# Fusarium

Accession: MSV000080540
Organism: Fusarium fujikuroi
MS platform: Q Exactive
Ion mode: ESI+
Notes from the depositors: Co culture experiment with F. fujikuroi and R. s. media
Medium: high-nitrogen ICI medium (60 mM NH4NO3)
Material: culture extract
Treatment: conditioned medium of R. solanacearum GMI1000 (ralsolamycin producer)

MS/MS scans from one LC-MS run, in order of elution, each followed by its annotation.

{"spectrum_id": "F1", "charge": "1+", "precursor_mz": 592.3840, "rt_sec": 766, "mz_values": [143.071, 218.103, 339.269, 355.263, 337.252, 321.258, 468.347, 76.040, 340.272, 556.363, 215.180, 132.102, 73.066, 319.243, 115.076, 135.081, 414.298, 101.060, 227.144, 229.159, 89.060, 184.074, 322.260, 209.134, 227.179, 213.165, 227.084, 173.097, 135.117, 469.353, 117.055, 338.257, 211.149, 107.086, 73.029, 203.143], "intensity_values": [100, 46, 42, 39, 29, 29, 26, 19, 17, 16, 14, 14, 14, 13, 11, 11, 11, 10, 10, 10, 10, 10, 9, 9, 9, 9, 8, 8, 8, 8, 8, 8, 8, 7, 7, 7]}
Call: Ion C33H54NO8+, likely [M+H]+ of C33H53NO8; structure open. (p = 0.92).
Peak assignments: m/z 556.363 C33H50NO6+; m/z 469.353 C27H49O6+; m/z 468.347 C27H48O6+•; m/z 355.263 C24H35O2+; m/z 339.269 C24H35O+; m/z 337.252 C24H33O+; m/z 321.258 C24H33+; m/z 319.243 C24H31+; m/z 229.159 C16H21O+; m/z 227.144 C16H19O+; m/z 218.103 C9H16NO5+; m/z 215.180 C16H23+; m/z 213.165 C16H21+; m/z 211.149 C16H19+; m/z 209.134 C16H17+; m/z 184.074 C9H12O4+•; m/z 173.097 C12H13O+; m/z 135.117 C10H15+; m/z 135.081 C9H11O+; m/z 132.102 C6H14NO2+; m/z 117.055 C5H9O3+; m/z 115.076 C6H11O2+; m/z 107.086 C8H11+; m/z 101.060 C5H9O2+; m/z 76.040 C2H6NO2+; m/z 73.066 C4H9O+; m/z 73.029 C3H5O2+

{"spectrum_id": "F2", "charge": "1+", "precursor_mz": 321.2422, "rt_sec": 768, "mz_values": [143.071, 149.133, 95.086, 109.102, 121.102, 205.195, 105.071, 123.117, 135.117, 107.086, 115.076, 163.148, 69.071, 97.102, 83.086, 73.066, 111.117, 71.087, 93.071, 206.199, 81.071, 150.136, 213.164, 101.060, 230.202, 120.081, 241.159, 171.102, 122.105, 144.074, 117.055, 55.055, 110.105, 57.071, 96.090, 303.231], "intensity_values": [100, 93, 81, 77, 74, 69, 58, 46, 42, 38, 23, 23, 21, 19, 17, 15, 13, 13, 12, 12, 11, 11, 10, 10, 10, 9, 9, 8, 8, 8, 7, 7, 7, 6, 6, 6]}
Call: The ion is C20H33O3+. (p = 1.00).
Peak assignments: m/z 241.159 C17H21O+; m/z 205.195 C15H25+; m/z 171.102 C9H15O3+; m/z 163.148 C12H19+; m/z 149.133 C11H17+; m/z 135.117 C10H15+; m/z 123.117 C9H15+; m/z 121.102 C9H13+; m/z 117.055 C5H9O3+; m/z 115.076 C6H11O2+; m/z 111.117 C8H15+; m/z 109.102 C8H13+; m/z 107.086 C8H11+; m/z 105.071 C8H9+; m/z 101.060 C5H9O2+; m/z 97.102 C7H13+; m/z 95.086 C7H11+; m/z 93.071 C7H9+; m/z 83.086 C6H11+; m/z 81.071 C6H9+; m/z 73.066 C4H9O+; m/z 71.087 C5H11+; m/z 69.071 C5H9+; m/z 57.071 C4H9+; m/z 55.055 C4H7+

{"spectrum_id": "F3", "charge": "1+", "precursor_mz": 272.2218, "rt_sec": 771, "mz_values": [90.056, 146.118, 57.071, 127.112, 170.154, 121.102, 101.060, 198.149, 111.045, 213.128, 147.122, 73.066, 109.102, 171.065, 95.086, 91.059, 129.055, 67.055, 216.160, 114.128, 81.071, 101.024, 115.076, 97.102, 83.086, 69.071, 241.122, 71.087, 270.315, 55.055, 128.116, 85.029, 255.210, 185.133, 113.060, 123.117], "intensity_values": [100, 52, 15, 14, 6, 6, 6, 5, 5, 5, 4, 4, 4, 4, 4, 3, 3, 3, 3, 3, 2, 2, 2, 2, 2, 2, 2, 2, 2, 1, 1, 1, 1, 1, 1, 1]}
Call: Ion C15H30NO3+, likely [M+H]+ of C15H29NO3; structure open. (p = 0.93).
Peak assignments: m/z 198.149 C11H20NO2+; m/z 170.154 C10H20NO+; m/z 146.118 C7H16NO2+; m/z 127.112 C8H15O+; m/z 121.102 C9H13+; m/z 111.045 C6H7O2+; m/z 109.102 C8H13+; m/z 101.060 C5H9O2+; m/z 90.056 C3H8NO2+; m/z 73.066 C4H9O+; m/z 57.071 C4H9+

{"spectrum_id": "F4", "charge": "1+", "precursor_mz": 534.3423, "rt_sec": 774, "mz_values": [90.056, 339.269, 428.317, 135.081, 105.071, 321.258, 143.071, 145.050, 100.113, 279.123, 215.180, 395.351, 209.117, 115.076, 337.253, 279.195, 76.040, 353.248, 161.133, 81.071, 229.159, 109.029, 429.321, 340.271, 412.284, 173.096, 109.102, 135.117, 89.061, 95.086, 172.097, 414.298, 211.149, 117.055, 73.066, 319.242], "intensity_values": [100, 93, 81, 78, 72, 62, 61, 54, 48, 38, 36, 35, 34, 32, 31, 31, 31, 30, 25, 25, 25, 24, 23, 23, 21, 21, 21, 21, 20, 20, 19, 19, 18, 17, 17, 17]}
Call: The ion is C30H48NO7+. (p = 0.96).
Peak assignments: m/z 428.317 C27H42NO3+; m/z 412.284 C23H40O6+•; m/z 353.248 C24H33O2+; m/z 339.269 C24H35O+; m/z 337.253 C24H33O+; m/z 321.258 C24H33+; m/z 279.123 C15H19O5+; m/z 229.159 C16H21O+; m/z 215.180 C16H23+; m/z 211.149 C16H19+; m/z 209.117 C12H17O3+; m/z 173.096 C12H13O+; m/z 172.097 C8H14NO3+; m/z 161.133 C12H17+; m/z 145.050 C6H9O4+; m/z 135.117 C10H15+; m/z 135.081 C9H11O+; m/z 117.055 C5H9O3+; m/z 115.076 C6H11O2+; m/z 109.102 C8H13+; m/z 109.029 C6H5O2+; m/z 105.071 C8H9+; m/z 100.113 C6H14N+; m/z 95.086 C7H11+; m/z 90.056 C3H8NO2+; m/z 81.071 C6H9+; m/z 76.040 C2H6NO2+; m/z 73.066 C4H9O+

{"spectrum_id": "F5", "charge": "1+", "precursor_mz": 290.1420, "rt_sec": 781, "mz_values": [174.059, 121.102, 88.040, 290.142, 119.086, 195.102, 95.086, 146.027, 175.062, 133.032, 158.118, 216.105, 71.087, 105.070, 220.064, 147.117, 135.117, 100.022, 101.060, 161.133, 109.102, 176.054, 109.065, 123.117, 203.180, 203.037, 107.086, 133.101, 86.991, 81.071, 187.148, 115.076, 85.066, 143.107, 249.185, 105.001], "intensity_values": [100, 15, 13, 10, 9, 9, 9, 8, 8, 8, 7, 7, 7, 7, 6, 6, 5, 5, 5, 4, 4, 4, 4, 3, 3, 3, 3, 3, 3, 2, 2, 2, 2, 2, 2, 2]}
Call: Ion C13H24NO4S+, likely [M+H]+ of C13H23NO4S; structure open. (p = 0.94).
Peak assignments: m/z 290.142 C13H24NO4S+ (precursor); m/z 220.064 C8H14NO4S+; m/z 216.105 C10H18NO2S+; m/z 195.102 C11H15O3+; m/z 174.059 C7H12NO2S+; m/z 158.118 C8H16NO2+; m/z 147.117 C11H15+; m/z 146.027 C5H8NO2S+; m/z 135.117 C10H15+; m/z 133.032 C5H9O2S+; m/z 121.102 C9H13+; m/z 119.086 C9H11+; m/z 105.070 C8H9+; m/z 101.060 C5H9O2+; m/z 100.022 C4H6NS+; m/z 95.086 C7H11+; m/z 88.040 C3H6NO2+; m/z 71.087 C5H11+

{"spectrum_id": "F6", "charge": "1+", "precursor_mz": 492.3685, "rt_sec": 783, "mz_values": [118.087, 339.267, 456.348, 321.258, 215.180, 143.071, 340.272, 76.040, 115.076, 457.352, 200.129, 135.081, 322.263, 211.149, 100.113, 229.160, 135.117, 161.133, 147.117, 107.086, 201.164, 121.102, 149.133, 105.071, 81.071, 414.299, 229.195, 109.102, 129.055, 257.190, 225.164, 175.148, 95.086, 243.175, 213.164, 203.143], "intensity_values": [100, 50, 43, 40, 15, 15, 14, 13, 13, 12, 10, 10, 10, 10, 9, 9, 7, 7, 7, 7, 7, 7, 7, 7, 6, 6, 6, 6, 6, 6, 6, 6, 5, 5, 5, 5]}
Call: Ion C29H50NO5+, likely [M+H]+ of C29H49NO5; structure open. (p = 0.98).
Peak assignments: m/z 456.348 C29H46NO3+; m/z 257.190 C18H25O+; m/z 243.175 C17H23O+; m/z 229.195 C17H25+; m/z 229.160 C16H21O+; m/z 225.164 C17H21+; m/z 215.180 C16H23+; m/z 213.164 C16H21+; m/z 211.149 C16H19+; m/z 203.143 C14H19O+; m/z 201.164 C15H21+; m/z 200.129 C10H18NO3+; m/z 175.148 C13H19+; m/z 161.133 C12H17+; m/z 149.133 C11H17+; m/z 147.117 C11H15+; m/z 135.117 C10H15+; m/z 135.081 C9H11O+; m/z 129.055 C6H9O3+; m/z 121.102 C9H13+; m/z 118.087 C5H12NO2+; m/z 115.076 C6H11O2+; m/z 109.102 C8H13+; m/z 107.086 C8H11+; m/z 105.071 C8H9+; m/z 100.113 C6H14N+; m/z 95.086 C7H11+; m/z 81.071 C6H9+; m/z 76.040 C2H6NO2+

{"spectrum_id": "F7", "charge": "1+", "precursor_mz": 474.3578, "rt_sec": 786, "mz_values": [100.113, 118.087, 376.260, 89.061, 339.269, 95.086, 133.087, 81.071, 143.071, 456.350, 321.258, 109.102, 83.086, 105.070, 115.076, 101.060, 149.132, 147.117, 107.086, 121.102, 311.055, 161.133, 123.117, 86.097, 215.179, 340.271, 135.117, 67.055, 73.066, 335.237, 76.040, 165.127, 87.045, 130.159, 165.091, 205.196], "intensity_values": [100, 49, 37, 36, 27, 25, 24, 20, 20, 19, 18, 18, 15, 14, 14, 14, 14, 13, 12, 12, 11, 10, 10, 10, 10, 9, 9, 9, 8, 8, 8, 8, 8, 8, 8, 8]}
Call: The ion is C29H48NO4+. (p = 0.94).
Peak assignments: m/z 456.350 C29H46NO3+; m/z 339.269 C24H35O+; m/z 215.179 C16H23+; m/z 205.196 C15H25+; m/z 165.127 C11H17O+; m/z 165.091 C10H13O2+; m/z 161.133 C12H17+; m/z 149.132 C11H17+; m/z 147.117 C11H15+; m/z 135.117 C10H15+; m/z 130.159 C8H20N+; m/z 123.117 C9H15+; m/z 121.102 C9H13+; m/z 118.087 C5H12NO2+; m/z 115.076 C6H11O2+; m/z 109.102 C8H13+; m/z 107.086 C8H11+; m/z 105.070 C8H9+; m/z 101.060 C5H9O2+; m/z 100.113 C6H14N+; m/z 95.086 C7H11+; m/z 87.045 C4H7O2+; m/z 86.097 C5H12N+; m/z 83.086 C6H11+; m/z 81.071 C6H9+; m/z 76.040 C2H6NO2+; m/z 73.066 C4H9O+; m/z 67.055 C5H7+

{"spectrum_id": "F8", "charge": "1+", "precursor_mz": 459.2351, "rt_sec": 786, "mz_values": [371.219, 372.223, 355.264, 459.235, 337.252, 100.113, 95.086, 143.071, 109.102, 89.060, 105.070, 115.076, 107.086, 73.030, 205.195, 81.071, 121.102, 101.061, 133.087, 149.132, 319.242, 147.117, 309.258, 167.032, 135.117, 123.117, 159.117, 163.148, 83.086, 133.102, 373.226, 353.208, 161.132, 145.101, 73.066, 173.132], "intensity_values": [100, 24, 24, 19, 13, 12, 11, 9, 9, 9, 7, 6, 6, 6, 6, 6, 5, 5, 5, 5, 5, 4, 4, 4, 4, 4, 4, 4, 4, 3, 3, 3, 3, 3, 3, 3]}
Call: Ion C24H36NaO7+, likely [M+Na]+ of C24H36O7; structure open. (p = 0.98).
Peak assignments: m/z 459.235 C24H36NaO7+ (precursor); m/z 371.219 C21H32NaO4+; m/z 337.252 C22H34NaO+; m/z 205.195 C15H25+; m/z 167.032 C6H8NaO4+; m/z 149.132 C11H17+; m/z 147.117 C11H15+; m/z 135.117 C10H15+; m/z 123.117 C9H15+; m/z 121.102 C9H13+; m/z 115.076 C6H11O2+; m/z 109.102 C8H13+; m/z 107.086 C8H11+; m/z 105.070 C8H9+; m/z 101.061 C5H9O2+; m/z 95.086 C7H11+; m/z 81.071 C6H9+; m/z 73.030 C3H5O2+

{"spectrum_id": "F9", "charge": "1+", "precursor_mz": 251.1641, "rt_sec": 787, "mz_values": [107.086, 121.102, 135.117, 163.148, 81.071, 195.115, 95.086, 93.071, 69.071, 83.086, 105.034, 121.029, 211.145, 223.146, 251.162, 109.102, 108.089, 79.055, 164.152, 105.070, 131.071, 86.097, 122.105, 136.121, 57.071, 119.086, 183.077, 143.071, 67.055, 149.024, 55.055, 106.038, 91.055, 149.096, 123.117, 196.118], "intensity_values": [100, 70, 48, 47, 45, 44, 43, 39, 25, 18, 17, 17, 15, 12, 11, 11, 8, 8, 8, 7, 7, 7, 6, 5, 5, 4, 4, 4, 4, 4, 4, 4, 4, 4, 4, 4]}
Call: Ion C15H23O3+, likely [M+H]+ of C15H22O3; structure open. (p = 0.96).
Peak assignments: m/z 163.148 C12H19+; m/z 135.117 C10H15+; m/z 131.071 C6H11O3+; m/z 121.102 C9H13+; m/z 121.029 C7H5O2+; m/z 119.086 C9H11+; m/z 109.102 C8H13+; m/z 107.086 C8H11+; m/z 105.070 C8H9+; m/z 105.034 C7H5O+; m/z 95.086 C7H11+; m/z 93.071 C7H9+; m/z 83.086 C6H11+; m/z 81.071 C6H9+; m/z 79.055 C6H7+; m/z 69.071 C5H9+; m/z 67.055 C5H7+; m/z 57.071 C4H9+

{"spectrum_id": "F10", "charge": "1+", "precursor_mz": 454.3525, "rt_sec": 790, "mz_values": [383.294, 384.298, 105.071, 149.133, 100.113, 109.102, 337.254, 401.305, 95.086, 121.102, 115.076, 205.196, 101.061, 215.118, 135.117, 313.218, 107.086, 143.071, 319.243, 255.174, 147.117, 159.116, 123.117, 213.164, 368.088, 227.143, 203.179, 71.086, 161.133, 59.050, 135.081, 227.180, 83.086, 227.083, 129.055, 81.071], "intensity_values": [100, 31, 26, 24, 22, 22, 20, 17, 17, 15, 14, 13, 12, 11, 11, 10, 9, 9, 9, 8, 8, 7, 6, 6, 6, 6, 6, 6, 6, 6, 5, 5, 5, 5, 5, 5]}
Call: The ion is C26H48NO5+. Likely class: Steroids and steroid derivatives. (p = 0.97).
Peak assignments: m/z 401.305 C26H41O3+; m/z 383.294 C26H39O2+; m/z 337.254 C24H33O+; m/z 227.180 C17H23+; m/z 227.143 C16H19O+; m/z 213.164 C16H21+; m/z 205.196 C15H25+; m/z 203.179 C15H23+; m/z 161.133 C12H17+; m/z 149.133 C11H17+; m/z 147.117 C11H15+; m/z 135.117 C10H15+; m/z 135.081 C9H11O+; m/z 129.055 C6H9O3+; m/z 123.117 C9H15+; m/z 121.102 C9H13+; m/z 115.076 C6H11O2+; m/z 109.102 C8H13+; m/z 107.086 C8H11+; m/z 105.071 C8H9+; m/z 101.061 C5H9O2+; m/z 95.086 C7H11+; m/z 83.086 C6H11+; m/z 81.071 C6H9+; m/z 71.086 C5H11+; m/z 59.050 C3H7O+

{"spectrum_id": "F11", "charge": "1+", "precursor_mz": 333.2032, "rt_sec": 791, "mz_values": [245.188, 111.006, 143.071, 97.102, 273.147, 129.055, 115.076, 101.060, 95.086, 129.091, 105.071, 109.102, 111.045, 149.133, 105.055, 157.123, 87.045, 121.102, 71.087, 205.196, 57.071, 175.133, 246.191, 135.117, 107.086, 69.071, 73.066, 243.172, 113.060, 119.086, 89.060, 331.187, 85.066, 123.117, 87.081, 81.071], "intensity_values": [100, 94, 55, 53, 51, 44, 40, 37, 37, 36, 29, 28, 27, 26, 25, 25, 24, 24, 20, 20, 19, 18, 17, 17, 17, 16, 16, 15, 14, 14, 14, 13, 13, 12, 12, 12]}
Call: Ion C18H30NaO4+, likely [M+Na]+ of C18H30O4; structure open. (p = 0.93).
Peak assignments: m/z 273.147 C15H22NaO3+; m/z 245.188 C15H26NaO+; m/z 243.172 C15H24NaO+; m/z 205.196 C15H25+; m/z 175.133 C9H19O3+; m/z 157.123 C9H17O2+; m/z 149.133 C11H17+; m/z 135.117 C10H15+; m/z 129.091 C7H13O2+; m/z 129.055 C6H9O3+; m/z 123.117 C9H15+; m/z 121.102 C9H13+; m/z 119.086 C9H11+; m/z 115.076 C6H11O2+; m/z 113.060 C6H9O2+; m/z 111.045 C6H7O2+; m/z 111.006 C3H4NaO3+; m/z 109.102 C8H13+; m/z 107.086 C8H11+; m/z 105.071 C8H9+; m/z 105.055 C4H9O3+; m/z 101.060 C5H9O2+; m/z 97.102 C7H13+; m/z 95.086 C7H11+; m/z 87.081 C5H11O+; m/z 87.045 C4H7O2+; m/z 85.066 C5H9O+; m/z 81.071 C6H9+; m/z 73.066 C4H9O+; m/z 71.087 C5H11+; m/z 69.071 C5H9+; m/z 57.071 C4H9+

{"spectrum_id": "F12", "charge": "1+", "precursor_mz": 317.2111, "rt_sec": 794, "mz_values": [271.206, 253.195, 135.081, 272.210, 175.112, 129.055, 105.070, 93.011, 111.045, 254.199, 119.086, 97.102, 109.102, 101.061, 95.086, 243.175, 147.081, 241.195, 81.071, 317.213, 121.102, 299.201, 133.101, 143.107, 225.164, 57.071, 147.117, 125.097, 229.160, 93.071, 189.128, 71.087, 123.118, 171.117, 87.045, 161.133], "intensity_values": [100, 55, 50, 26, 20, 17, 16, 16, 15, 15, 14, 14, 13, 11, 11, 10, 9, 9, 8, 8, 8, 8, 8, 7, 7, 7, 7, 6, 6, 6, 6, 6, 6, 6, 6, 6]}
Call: The ion is C20H29O3+. (p = 1.00).
Peak assignments: m/z 317.213 C20H29O3+ (precursor); m/z 299.201 C20H27O2+; m/z 271.206 C19H27O+; m/z 253.195 C19H25+; m/z 243.175 C17H23O+; m/z 241.195 C18H25+; m/z 229.160 C16H21O+; m/z 225.164 C17H21+; m/z 189.128 C13H17O+; m/z 175.112 C12H15O+; m/z 171.117 C13H15+; m/z 161.133 C12H17+; m/z 147.117 C11H15+; m/z 147.081 C10H11O+; m/z 143.107 C8H15O2+; m/z 135.081 C9H11O+; m/z 133.101 C10H13+; m/z 129.055 C6H9O3+; m/z 125.097 C8H13O+; m/z 123.118 C9H15+; m/z 121.102 C9H13+; m/z 119.086 C9H11+; m/z 111.045 C6H7O2+; m/z 109.102 C8H13+; m/z 105.070 C8H9+; m/z 101.061 C5H9O2+; m/z 97.102 C7H13+; m/z 95.086 C7H11+; m/z 93.071 C7H9+; m/z 87.045 C4H7O2+; m/z 81.071 C6H9+; m/z 71.087 C5H11+; m/z 57.071 C4H9+

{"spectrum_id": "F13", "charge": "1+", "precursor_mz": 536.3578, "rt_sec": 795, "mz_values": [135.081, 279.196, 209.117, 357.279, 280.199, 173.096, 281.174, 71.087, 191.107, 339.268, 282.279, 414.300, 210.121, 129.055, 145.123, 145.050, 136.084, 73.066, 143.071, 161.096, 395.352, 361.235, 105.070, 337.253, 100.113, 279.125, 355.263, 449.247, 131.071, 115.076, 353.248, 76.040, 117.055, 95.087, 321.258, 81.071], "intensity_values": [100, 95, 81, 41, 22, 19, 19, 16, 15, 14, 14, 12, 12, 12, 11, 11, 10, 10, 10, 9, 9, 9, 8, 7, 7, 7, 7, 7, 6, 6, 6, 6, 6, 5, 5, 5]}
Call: Ion C30H50NO7+, likely [M+NH4]+ of C30H46O7; structure open. (p = 0.96).
Peak assignments: m/z 357.279 C24H37O2+; m/z 339.268 C24H35O+; m/z 282.279 C18H36NO+; m/z 279.196 C17H27O3+; m/z 209.117 C12H17O3+; m/z 191.107 C12H15O2+; m/z 173.096 C12H13O+; m/z 161.096 C11H13O+; m/z 145.123 C8H17O2+; m/z 145.050 C6H9O4+; m/z 135.081 C9H11O+; m/z 131.071 C6H11O3+; m/z 129.055 C6H9O3+; m/z 117.055 C5H9O3+; m/z 115.076 C6H11O2+; m/z 105.070 C8H9+; m/z 95.087 C7H11+; m/z 81.071 C6H9+; m/z 73.066 C4H9O+; m/z 71.087 C5H11+

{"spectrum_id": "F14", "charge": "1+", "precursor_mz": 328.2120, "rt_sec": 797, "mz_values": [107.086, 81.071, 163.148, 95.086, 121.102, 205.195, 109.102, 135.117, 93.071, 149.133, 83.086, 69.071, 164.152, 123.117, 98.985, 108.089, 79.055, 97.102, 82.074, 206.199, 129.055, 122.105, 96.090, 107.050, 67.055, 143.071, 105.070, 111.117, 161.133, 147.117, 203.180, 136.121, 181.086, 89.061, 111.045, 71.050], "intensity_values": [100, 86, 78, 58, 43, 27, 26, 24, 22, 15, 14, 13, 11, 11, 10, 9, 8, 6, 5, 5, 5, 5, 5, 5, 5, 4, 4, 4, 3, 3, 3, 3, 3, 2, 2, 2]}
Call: The ion is C17H30NO5+. (p = 0.99).
Peak assignments: m/z 205.195 C15H25+; m/z 163.148 C12H19+; m/z 149.133 C11H17+; m/z 135.117 C10H15+; m/z 129.055 C6H9O3+; m/z 123.117 C9H15+; m/z 121.102 C9H13+; m/z 109.102 C8H13+; m/z 107.086 C8H11+; m/z 107.050 C7H7O+; m/z 97.102 C7H13+; m/z 95.086 C7H11+; m/z 93.071 C7H9+; m/z 83.086 C6H11+; m/z 81.071 C6H9+; m/z 79.055 C6H7+; m/z 69.071 C5H9+; m/z 67.055 C5H7+

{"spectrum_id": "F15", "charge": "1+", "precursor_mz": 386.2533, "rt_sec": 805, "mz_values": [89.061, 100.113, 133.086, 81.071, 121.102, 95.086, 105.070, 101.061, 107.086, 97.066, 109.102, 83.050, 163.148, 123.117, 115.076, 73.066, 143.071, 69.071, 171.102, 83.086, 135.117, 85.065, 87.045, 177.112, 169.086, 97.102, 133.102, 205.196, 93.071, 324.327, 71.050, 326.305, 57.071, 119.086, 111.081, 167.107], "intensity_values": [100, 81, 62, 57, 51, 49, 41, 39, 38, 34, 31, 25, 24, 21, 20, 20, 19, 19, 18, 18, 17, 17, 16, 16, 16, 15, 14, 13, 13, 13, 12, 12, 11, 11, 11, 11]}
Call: The ion is C20H36NO6+. (p = 0.97).
Peak assignments: m/z 205.196 C15H25+; m/z 177.112 C8H17O4+; m/z 171.102 C9H15O3+; m/z 169.086 C9H13O3+; m/z 167.107 C10H15O2+; m/z 163.148 C12H19+; m/z 135.117 C10H15+; m/z 133.102 C10H13+; m/z 133.086 C6H13O3+; m/z 123.117 C9H15+; m/z 121.102 C9H13+; m/z 119.086 C9H11+; m/z 115.076 C6H11O2+; m/z 111.081 C7H11O+; m/z 109.102 C8H13+; m/z 107.086 C8H11+; m/z 105.070 C8H9+; m/z 101.061 C5H9O2+; m/z 97.102 C7H13+; m/z 97.066 C6H9O+; m/z 95.086 C7H11+; m/z 93.071 C7H9+; m/z 89.061 C4H9O2+; m/z 87.045 C4H7O2+; m/z 85.065 C5H9O+; m/z 83.086 C6H11+; m/z 83.050 C5H7O+; m/z 81.071 C6H9+; m/z 73.066 C4H9O+; m/z 71.050 C4H7O+; m/z 69.071 C5H9+; m/z 57.071 C4H9+

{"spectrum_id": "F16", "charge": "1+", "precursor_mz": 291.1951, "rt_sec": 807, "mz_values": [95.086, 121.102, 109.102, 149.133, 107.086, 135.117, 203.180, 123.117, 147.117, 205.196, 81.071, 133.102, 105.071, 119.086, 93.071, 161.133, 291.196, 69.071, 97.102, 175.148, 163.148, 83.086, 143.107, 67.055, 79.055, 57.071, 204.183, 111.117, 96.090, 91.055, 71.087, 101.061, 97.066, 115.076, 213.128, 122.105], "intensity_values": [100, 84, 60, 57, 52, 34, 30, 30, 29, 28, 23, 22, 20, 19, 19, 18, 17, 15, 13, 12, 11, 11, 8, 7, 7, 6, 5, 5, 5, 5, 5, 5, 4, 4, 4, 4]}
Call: The ion is C18H27O3+. (p = 0.99).
Peak assignments: m/z 291.196 C18H27O3+ (precursor); m/z 213.128 C15H17O+; m/z 205.196 C15H25+; m/z 203.180 C15H23+; m/z 175.148 C13H19+; m/z 163.148 C12H19+; m/z 161.133 C12H17+; m/z 149.133 C11H17+; m/z 147.117 C11H15+; m/z 143.107 C8H15O2+; m/z 135.117 C10H15+; m/z 133.102 C10H13+; m/z 123.117 C9H15+; m/z 121.102 C9H13+; m/z 119.086 C9H11+; m/z 115.076 C6H11O2+; m/z 111.117 C8H15+; m/z 109.102 C8H13+; m/z 107.086 C8H11+; m/z 105.071 C8H9+; m/z 101.061 C5H9O2+; m/z 97.102 C7H13+; m/z 97.066 C6H9O+; m/z 95.086 C7H11+; m/z 93.071 C7H9+; m/z 91.055 C7H7+; m/z 83.086 C6H11+; m/z 81.071 C6H9+; m/z 79.055 C6H7+; m/z 71.087 C5H11+; m/z 69.071 C5H9+; m/z 67.055 C5H7+

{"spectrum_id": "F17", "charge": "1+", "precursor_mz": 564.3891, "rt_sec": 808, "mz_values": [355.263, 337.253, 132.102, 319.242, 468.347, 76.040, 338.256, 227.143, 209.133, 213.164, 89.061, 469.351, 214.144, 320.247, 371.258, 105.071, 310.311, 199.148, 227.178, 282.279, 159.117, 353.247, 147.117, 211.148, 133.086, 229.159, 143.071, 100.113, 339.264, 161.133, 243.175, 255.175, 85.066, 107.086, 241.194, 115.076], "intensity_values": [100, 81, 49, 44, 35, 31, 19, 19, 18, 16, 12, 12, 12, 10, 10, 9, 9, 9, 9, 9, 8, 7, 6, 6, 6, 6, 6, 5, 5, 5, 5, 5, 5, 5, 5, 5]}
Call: Ion C32H54NO7+, likely [M+H]+ of C32H53NO7; structure open. (p = 0.94).
Peak assignments: m/z 468.347 C30H46NO3+; m/z 371.258 C24H35O3+; m/z 355.263 C24H35O2+; m/z 310.311 C20H40NO+; m/z 255.175 C18H23O+; m/z 243.175 C17H23O+; m/z 229.159 C16H21O+; m/z 227.143 C16H19O+; m/z 214.144 C11H20NO3+; m/z 213.164 C16H21+; m/z 209.133 C16H17+; m/z 199.148 C15H19+; m/z 161.133 C12H17+; m/z 159.117 C12H15+; m/z 147.117 C11H15+; m/z 132.102 C6H14NO2+; m/z 115.076 C6H11O2+; m/z 107.086 C8H11+; m/z 105.071 C8H9+; m/z 100.113 C6H14N+; m/z 85.066 C5H9O+; m/z 76.040 C2H6NO2+

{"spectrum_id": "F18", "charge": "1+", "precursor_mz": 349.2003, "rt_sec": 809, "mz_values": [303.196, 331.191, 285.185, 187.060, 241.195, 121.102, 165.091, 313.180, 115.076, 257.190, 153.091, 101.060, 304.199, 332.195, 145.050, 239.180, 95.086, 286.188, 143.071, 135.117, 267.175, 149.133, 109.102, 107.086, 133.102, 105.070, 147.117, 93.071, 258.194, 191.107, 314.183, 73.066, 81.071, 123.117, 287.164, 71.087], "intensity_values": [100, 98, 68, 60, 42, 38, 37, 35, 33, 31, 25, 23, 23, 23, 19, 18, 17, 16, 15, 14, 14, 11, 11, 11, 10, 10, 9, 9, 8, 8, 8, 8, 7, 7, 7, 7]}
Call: The ion is C20H29O5+. (p = 1.00).
Peak assignments: m/z 331.191 C20H27O4+; m/z 313.180 C20H25O3+; m/z 303.196 C19H27O3+; m/z 287.164 C18H23O3+; m/z 285.185 C19H25O2+; m/z 267.175 C19H23O+; m/z 257.190 C18H25O+; m/z 241.195 C18H25+; m/z 239.180 C18H23+; m/z 191.107 C12H15O2+; m/z 187.060 C8H11O5+; m/z 165.091 C10H13O2+; m/z 153.091 C9H13O2+; m/z 149.133 C11H17+; m/z 147.117 C11H15+; m/z 145.050 C6H9O4+; m/z 135.117 C10H15+; m/z 133.102 C10H13+; m/z 123.117 C9H15+; m/z 121.102 C9H13+; m/z 115.076 C6H11O2+; m/z 109.102 C8H13+; m/z 107.086 C8H11+; m/z 105.070 C8H9+; m/z 101.060 C5H9O2+; m/z 95.086 C7H11+; m/z 93.071 C7H9+; m/z 81.071 C6H9+; m/z 73.066 C4H9O+; m/z 71.087 C5H11+
